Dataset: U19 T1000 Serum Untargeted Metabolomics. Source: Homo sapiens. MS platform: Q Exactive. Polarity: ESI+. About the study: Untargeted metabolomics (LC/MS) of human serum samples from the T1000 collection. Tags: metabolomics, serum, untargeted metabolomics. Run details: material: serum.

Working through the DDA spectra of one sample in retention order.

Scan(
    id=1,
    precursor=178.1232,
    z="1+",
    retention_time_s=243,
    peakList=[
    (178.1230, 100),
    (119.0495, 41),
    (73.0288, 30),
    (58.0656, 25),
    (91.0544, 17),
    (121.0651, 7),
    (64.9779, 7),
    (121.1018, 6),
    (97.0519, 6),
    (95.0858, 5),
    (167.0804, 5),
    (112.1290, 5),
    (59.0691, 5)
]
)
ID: Composition C11H16NO+; not identified further. Confidence 1.00.
Peak assignments: 178.1230: precursor; 121.1018: C9H13+; 121.0651: C8H9O+; 119.0495: C8H7O+; 95.0858: C7H11+; 91.0544: C7H7+; 58.0656: C3H8N+
Ranked candidates for C11H16NO [M]+: trimethyl(phenacyl)azanium, C[N+](C)(C)CC(=O)c1ccccc1: 26%; (2-formylphenyl)methyl-trimethylazanium, C[N+](C)(C)Cc1ccccc1C=O: 20%; (3-formylphenyl)methyl-trimethylazanium, C[N+](C)(C)Cc1cccc(C=O)c1: 13%; [(E)-2-(4-hydroxyphenyl)ethenyl]-trimethylazanium, C[N+](C)(C)C=Cc1ccc(O)cc1: 12%; (4-formylphenyl)methyl-trimethylazanium, C[N+](C)(C)Cc1ccc(C=O)cc1: 5%; something else: 24%

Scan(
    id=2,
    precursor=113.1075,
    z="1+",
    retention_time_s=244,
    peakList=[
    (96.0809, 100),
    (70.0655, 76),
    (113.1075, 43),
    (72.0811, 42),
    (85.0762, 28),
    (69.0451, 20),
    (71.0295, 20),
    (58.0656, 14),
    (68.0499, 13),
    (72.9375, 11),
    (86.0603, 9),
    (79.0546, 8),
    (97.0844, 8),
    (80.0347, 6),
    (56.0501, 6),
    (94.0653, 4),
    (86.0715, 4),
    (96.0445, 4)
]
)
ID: Composition C6H13N2+; not identified further. Confidence 1.00.
Peak assignments: 113.1075: precursor; 96.0809: C6H10N+; 85.0762: C4H9N2+; 72.0811: C4H10N+; 70.0655: C4H8N+; 69.0451: C3H5N2+; 68.0499: C4H6N+; 58.0656: C3H8N+; 56.0501: C3H6N+

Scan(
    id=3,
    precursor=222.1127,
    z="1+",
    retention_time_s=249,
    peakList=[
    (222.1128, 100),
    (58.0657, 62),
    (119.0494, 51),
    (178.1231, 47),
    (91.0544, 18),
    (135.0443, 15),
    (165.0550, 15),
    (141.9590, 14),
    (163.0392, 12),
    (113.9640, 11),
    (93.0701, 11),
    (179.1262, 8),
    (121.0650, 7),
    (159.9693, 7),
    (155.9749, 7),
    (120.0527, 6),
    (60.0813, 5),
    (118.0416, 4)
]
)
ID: Composition C12H16NO3+; not identified further. Confidence 1.00.
Peak assignments: 222.1128: precursor; 178.1231: C11H16NO+; 165.0550: C9H9O3+; 163.0392: C9H7O3+; 135.0443: C8H7O2+; 121.0650: C8H9O+; 119.0494: C8H7O+; 93.0701: C7H9+; 91.0544: C7H7+; 60.0813: C3H10N+; 58.0657: C3H8N+

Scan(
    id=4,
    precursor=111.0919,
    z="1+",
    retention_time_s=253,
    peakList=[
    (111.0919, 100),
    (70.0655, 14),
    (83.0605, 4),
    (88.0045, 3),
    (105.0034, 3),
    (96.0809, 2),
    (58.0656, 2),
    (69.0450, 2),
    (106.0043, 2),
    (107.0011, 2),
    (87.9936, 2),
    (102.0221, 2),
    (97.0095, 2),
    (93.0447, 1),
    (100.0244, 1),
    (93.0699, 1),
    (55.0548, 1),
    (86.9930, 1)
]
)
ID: Composition C6H11N2+; not identified further. Confidence 1.00.
Peak assignments: 111.0919: precursor; 83.0605: C4H7N2+; 70.0655: C4H8N+; 69.0450: C3H5N2+; 58.0656: C3H8N+; 55.0548: C4H7+

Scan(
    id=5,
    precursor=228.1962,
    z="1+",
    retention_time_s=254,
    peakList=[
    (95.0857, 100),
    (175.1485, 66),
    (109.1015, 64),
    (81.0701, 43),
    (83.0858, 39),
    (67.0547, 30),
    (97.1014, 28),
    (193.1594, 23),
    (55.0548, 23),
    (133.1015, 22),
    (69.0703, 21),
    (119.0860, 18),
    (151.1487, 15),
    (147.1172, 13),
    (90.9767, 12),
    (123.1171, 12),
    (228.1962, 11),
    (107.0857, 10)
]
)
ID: Composition C13H26NO2+; not identified further. Class: Fatty Acyls. Confidence 1.00.
Peak assignments: 228.1962: precursor; 193.1594: C13H21O+; 175.1485: C13H19+; 151.1487: C11H19+; 147.1172: C11H15+; 133.1015: C10H13+; 123.1171: C9H15+; 119.0860: C9H11+; 109.1015: C8H13+; 107.0857: C8H11+; 97.1014: C7H13+; 95.0857: C7H11+; 83.0858: C6H11+; 81.0701: C6H9+; 69.0703: C5H9+; 67.0547: C5H7+; 55.0548: C4H7+

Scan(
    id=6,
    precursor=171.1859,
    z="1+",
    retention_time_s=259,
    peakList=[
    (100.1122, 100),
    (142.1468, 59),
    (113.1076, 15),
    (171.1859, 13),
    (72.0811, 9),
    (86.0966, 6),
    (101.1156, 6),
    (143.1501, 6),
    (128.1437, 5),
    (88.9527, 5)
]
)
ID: Composition C10H23N2+; not identified further. Confidence 0.99.
Peak assignments: 171.1859: precursor; 128.1437: C8H18N+; 113.1076: C6H13N2+; 100.1122: C6H14N+; 86.0966: C5H12N+; 72.0811: C4H10N+

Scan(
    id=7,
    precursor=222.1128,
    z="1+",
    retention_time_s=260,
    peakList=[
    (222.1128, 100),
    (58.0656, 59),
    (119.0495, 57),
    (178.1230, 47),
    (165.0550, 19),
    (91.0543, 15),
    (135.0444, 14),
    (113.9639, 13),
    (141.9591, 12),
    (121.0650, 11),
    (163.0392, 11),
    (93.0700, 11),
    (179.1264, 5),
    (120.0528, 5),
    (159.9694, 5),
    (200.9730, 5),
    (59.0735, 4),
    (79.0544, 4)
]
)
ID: Composition C12H16NO3+; not identified further. Confidence 1.00.
Peak assignments: 222.1128: precursor; 178.1230: C11H16NO+; 165.0550: C9H9O3+; 163.0392: C9H7O3+; 135.0444: C8H7O2+; 121.0650: C8H9O+; 119.0495: C8H7O+; 93.0700: C7H9+; 91.0543: C7H7+; 79.0544: C6H7+; 58.0656: C3H8N+

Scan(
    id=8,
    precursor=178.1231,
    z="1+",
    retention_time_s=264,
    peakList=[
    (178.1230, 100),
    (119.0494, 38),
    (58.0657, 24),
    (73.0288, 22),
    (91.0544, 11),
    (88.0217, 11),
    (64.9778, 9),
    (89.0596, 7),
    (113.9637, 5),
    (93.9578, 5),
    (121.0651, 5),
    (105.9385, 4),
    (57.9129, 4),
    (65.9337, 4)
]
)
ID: Composition C11H16NO+; not identified further. Confidence 1.00.
Peak assignments: 178.1230: precursor; 121.0651: C8H9O+; 119.0494: C8H7O+; 91.0544: C7H7+; 58.0657: C3H8N+
Ranked candidates for C11H16NO [M]+: trimethyl(phenacyl)azanium, C[N+](C)(C)CC(=O)c1ccccc1: 26%; (2-formylphenyl)methyl-trimethylazanium, C[N+](C)(C)Cc1ccccc1C=O: 20%; (3-formylphenyl)methyl-trimethylazanium, C[N+](C)(C)Cc1cccc(C=O)c1: 13%; [(E)-2-(4-hydroxyphenyl)ethenyl]-trimethylazanium, C[N+](C)(C)C=Cc1ccc(O)cc1: 12%; (4-formylphenyl)methyl-trimethylazanium, C[N+](C)(C)Cc1ccc(C=O)cc1: 5%; something else: 24%

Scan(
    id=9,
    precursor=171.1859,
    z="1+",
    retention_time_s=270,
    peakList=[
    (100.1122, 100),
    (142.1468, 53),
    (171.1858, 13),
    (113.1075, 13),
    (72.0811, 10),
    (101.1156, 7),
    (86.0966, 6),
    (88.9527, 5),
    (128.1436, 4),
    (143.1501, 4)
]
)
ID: Likely formula C10H22N2 ([M+H]+, ion C10H23N2+). Confidence 0.88.
Peak assignments: 171.1858: precursor; 128.1436: C8H18N+; 113.1075: C6H13N2+; 100.1122: C6H14N+; 86.0966: C5H12N+; 72.0811: C4H10N+
Ranked candidates for C10H22N2 [M+H]+: N,N,N',N'-tetraethylethene-1,2-diamine, CCN(C=CN(CC)CC)CC: 17%; something else: 83%

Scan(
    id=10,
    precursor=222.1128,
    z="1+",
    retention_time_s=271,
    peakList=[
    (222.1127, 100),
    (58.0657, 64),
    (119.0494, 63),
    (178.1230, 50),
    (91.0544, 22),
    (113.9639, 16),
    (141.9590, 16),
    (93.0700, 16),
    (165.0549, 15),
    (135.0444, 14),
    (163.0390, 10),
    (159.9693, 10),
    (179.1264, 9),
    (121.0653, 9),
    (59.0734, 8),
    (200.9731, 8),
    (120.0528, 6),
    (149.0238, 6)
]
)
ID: Composition C12H16NO3+; not identified further. Confidence 1.00.
Peak assignments: 222.1127: precursor; 178.1230: C11H16NO+; 165.0549: C9H9O3+; 163.0390: C9H7O3+; 149.0238: C8H5O3+; 135.0444: C8H7O2+; 121.0653: C8H9O+; 119.0494: C8H7O+; 93.0700: C7H9+; 91.0544: C7H7+; 58.0657: C3H8N+

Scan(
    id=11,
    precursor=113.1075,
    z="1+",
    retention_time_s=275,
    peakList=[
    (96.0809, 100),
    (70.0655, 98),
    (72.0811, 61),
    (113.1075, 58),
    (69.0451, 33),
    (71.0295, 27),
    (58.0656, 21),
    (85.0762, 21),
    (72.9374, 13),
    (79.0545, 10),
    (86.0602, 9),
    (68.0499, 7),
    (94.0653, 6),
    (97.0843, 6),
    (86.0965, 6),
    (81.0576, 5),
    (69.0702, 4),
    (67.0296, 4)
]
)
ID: Composition C6H13N2+; not identified further. Confidence 1.00.
Peak assignments: 113.1075: precursor; 96.0809: C6H10N+; 86.0965: C5H12N+; 85.0762: C4H9N2+; 72.0811: C4H10N+; 70.0655: C4H8N+; 69.0702: C5H9+; 69.0451: C3H5N2+; 68.0499: C4H6N+; 58.0656: C3H8N+

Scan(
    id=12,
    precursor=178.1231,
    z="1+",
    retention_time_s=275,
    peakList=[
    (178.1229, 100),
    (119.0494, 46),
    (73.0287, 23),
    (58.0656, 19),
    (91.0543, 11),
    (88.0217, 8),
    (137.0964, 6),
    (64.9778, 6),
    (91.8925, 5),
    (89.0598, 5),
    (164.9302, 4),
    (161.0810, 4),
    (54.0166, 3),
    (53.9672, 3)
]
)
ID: Composition C11H16NO+; not identified further. Confidence 1.00.
Peak assignments: 178.1229: precursor; 137.0964: C9H13O+; 119.0494: C8H7O+; 91.0543: C7H7+; 58.0656: C3H8N+
Ranked candidates for C11H16NO [M]+: trimethyl(phenacyl)azanium, C[N+](C)(C)CC(=O)c1ccccc1: 22%; (2-formylphenyl)methyl-trimethylazanium, C[N+](C)(C)Cc1ccccc1C=O: 14%; (3-formylphenyl)methyl-trimethylazanium, C[N+](C)(C)Cc1cccc(C=O)c1: 10%; (4-formylphenyl)methyl-trimethylazanium, C[N+](C)(C)Cc1ccc(C=O)cc1: 3%; something else: 51%

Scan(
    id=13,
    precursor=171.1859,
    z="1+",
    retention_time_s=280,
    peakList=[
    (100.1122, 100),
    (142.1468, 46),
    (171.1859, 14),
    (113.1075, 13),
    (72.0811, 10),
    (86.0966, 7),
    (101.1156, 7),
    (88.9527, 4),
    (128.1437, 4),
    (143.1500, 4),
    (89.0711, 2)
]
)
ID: Likely formula C10H22N2 ([M+H]+, ion C10H23N2+). Confidence 0.89.
Peak assignments: 171.1859: precursor; 128.1437: C8H18N+; 113.1075: C6H13N2+; 100.1122: C6H14N+; 86.0966: C5H12N+; 72.0811: C4H10N+
Ranked candidates for C10H22N2 [M+H]+: N,N,N',N'-tetraethylethene-1,2-diamine, CCN(C=CN(CC)CC)CC: 17%; something else: 83%

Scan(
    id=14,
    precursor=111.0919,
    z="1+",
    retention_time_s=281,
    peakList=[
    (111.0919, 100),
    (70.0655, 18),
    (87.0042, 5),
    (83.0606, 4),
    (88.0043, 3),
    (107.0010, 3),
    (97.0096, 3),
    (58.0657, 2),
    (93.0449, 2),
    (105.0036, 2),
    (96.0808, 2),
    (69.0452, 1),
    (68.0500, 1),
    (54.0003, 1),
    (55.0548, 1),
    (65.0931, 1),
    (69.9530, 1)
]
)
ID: Composition C6H11N2+; not identified further. Confidence 1.00.
Peak assignments: 111.0919: precursor; 83.0606: C4H7N2+; 70.0655: C4H8N+; 69.0452: C3H5N2+; 68.0500: C4H6N+; 58.0657: C3H8N+; 55.0548: C4H7+

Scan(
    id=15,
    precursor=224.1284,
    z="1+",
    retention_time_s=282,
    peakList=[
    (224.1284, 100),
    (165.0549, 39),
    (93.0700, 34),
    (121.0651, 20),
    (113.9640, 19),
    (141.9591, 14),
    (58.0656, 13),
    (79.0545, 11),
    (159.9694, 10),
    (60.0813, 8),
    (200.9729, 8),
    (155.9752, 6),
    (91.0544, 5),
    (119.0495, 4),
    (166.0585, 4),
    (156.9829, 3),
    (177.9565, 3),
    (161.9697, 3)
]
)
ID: Composition C12H18NO3+; not identified further. Confidence 1.00.
Peak assignments: 224.1284: precursor; 165.0549: C9H9O3+; 121.0651: C8H9O+; 119.0495: C8H7O+; 93.0700: C7H9+; 91.0544: C7H7+; 79.0545: C6H7+; 60.0813: C3H10N+; 58.0656: C3H8N+

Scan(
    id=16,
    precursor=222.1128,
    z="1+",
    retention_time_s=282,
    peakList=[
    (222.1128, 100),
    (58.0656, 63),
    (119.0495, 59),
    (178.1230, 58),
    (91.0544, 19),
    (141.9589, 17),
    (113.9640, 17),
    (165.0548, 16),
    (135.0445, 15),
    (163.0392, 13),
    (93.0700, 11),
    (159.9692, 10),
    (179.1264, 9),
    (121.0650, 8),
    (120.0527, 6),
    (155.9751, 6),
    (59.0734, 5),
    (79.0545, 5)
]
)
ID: Composition C12H16NO3+; not identified further. Confidence 1.00.
Peak assignments: 222.1128: precursor; 178.1230: C11H16NO+; 165.0548: C9H9O3+; 163.0392: C9H7O3+; 135.0445: C8H7O2+; 121.0650: C8H9O+; 119.0495: C8H7O+; 93.0700: C7H9+; 91.0544: C7H7+; 79.0545: C6H7+; 58.0656: C3H8N+

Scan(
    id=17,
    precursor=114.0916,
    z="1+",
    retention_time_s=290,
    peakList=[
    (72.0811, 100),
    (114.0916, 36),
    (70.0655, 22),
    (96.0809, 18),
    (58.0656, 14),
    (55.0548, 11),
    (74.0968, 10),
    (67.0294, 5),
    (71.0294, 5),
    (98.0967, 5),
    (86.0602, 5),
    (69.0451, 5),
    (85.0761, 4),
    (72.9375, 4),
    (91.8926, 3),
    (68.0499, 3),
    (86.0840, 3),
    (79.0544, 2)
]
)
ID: Composition C6H12NO+; not identified further. Confidence 1.00.
Peak assignments: 114.0916: precursor; 96.0809: C6H10N+; 86.0602: C4H8NO+; 72.0811: C4H10N+; 70.0655: C4H8N+; 58.0656: C3H8N+; 55.0548: C4H7+

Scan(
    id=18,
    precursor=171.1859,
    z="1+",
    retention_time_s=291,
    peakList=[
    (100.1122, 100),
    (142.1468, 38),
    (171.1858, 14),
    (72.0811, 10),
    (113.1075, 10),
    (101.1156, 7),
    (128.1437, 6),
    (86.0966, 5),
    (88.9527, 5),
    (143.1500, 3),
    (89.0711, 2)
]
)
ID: Likely formula C10H22N2 ([M+H]+, ion C10H23N2+). Confidence 0.89.
Peak assignments: 171.1858: precursor; 128.1437: C8H18N+; 113.1075: C6H13N2+; 100.1122: C6H14N+; 86.0966: C5H12N+; 72.0811: C4H10N+
Ranked candidates for C10H22N2 [M+H]+: N,N,N',N'-tetraethylethene-1,2-diamine, CCN(C=CN(CC)CC)CC: 17%; something else: 83%

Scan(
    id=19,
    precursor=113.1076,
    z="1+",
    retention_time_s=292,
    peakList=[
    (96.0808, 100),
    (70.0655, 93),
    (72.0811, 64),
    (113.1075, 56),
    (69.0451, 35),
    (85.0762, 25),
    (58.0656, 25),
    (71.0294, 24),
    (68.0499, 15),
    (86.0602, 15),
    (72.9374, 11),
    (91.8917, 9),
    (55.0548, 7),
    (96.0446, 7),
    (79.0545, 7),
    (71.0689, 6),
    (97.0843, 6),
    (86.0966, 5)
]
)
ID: Composition C6H13N2+; not identified further. Confidence 1.00.
Peak assignments: 113.1075: precursor; 96.0808: C6H10N+; 86.0966: C5H12N+; 85.0762: C4H9N2+; 72.0811: C4H10N+; 70.0655: C4H8N+; 69.0451: C3H5N2+; 68.0499: C4H6N+; 58.0656: C3H8N+; 55.0548: C4H7+

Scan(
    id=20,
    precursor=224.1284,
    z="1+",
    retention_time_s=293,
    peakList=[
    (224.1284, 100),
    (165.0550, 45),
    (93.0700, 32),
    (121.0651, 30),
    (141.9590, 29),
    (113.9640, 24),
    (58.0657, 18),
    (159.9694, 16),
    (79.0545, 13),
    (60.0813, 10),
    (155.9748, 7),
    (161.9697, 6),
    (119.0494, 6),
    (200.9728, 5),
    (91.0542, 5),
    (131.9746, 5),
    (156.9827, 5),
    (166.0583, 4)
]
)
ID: Composition C12H18NO3+; not identified further. Confidence 1.00.
Peak assignments: 224.1284: precursor; 165.0550: C9H9O3+; 121.0651: C8H9O+; 119.0494: C8H7O+; 93.0700: C7H9+; 91.0542: C7H7+; 79.0545: C6H7+; 60.0813: C3H10N+; 58.0657: C3H8N+
